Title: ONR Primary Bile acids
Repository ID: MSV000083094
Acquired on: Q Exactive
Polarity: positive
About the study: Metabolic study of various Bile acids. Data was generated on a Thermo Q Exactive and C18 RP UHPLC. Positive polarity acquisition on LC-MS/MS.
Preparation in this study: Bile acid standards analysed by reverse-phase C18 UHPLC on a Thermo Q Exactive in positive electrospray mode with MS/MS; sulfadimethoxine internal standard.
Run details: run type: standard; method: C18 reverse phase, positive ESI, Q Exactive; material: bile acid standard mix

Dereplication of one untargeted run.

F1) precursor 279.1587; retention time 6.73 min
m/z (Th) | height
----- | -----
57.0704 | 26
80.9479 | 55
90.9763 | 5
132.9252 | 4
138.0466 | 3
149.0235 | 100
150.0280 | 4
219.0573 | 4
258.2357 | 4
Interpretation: Not annotated.

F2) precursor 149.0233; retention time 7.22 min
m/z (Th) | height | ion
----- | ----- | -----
52.9438 | 2 | 
60.9554 | 3 | 
65.0390 | 3 | C5H5+ loss of C3O3
86.0060 | 3 | 
105.0331 | 3 | C7H5O+ loss of CO2
121.0286 | 20 | C7H5O2+ loss of CO
140.1261 | 3 | 
149.0233 | 100 | C8H5O3+ precursor
Interpretation: The ion is C8H5O3+. Estimated probability 0.98.

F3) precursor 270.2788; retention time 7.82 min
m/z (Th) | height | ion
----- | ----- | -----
57.0703 | 33 | C4H9+
71.0859 | 34 | C5H11+
137.0517 | 6 | 
138.9497 | 5 | 
158.1540 | 39 | C9H20NO+
270.2790 | 100 | C17H36NO+ precursor
Interpretation: C17H36NO+; most likely C17H35NO as [M+H]+. No structure assigned. Estimated probability 0.97.
Ranked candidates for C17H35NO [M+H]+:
  N,N-bis(2-ethylhexyl)formamide, CCCCC(CC)CN(C=O)CC(CC)CCCC (0.28)
  N,N-dioctylformamide, CCCCCCCCN(C=O)CCCCCCCC (0.06)
  N-octylnonanamide, CCCCCCCCNC(=O)CCCCCCCC (0.04)
  other (0.62)

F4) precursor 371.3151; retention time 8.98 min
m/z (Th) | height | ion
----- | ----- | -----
71.0860 | 28 | C5H11+
75.0527 | 6 | 
90.9768 | 7 | 
91.0578 | 10 | 
101.0597 | 46 | C5H9O2+
111.0438 | 50 | C6H7O2+
129.0547 | 64 | C6H9O3+
147.0651 | 100 | C6H11O4+
278.0038 | 7 | 
Interpretation: Level 3: C22H42O4 | [M+H]+ | Di(2-ethylhexyl) adipate or isomer | C(CCC)C(CC)COC(=O)CCCCC(=O)OCC(CC)CCCC. (Lipids and lipid-like molecules / Fatty Acyls)

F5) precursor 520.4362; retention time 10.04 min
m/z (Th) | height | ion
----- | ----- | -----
54.9201 | 6 | 
54.9671 | 6 | 
57.0704 | 11 | C4H9+
102.8636 | 7 | 
149.0601 | 13 | C9H9O2+
164.0102 | 8 | 
177.0549 | 100 | C10H9O3+
188.8745 | 7 | 
205.2607 | 8 | 
213.0760 | 10 | 
228.9590 | 8 | 
306.8150 | 9 | 
382.8932 | 7 | 
452.0230 | 8 | 
476.7609 | 8 | 
Interpretation: C32H58NO4+; most likely C32H54O4 as [M+NH4]+. No structure assigned. Class: Cinnamic acids and derivatives. Estimated probability 0.99.
Ranked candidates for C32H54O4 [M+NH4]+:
  Docosyl trans-ferulate, CCCCCCCCCCCCCCCCCCCCCCOC(=O)C=Cc1ccc(O)c(OC)c1 (0.20)
  docosyl (E)-3-(3-hydroxy-4-methoxyphenyl)prop-2-enoate, CCCCCCCCCCCCCCCCCCCCCCOC(=O)C=Cc1ccc(OC)c(O)c1 (in silico) (0.07)
  other (0.73)
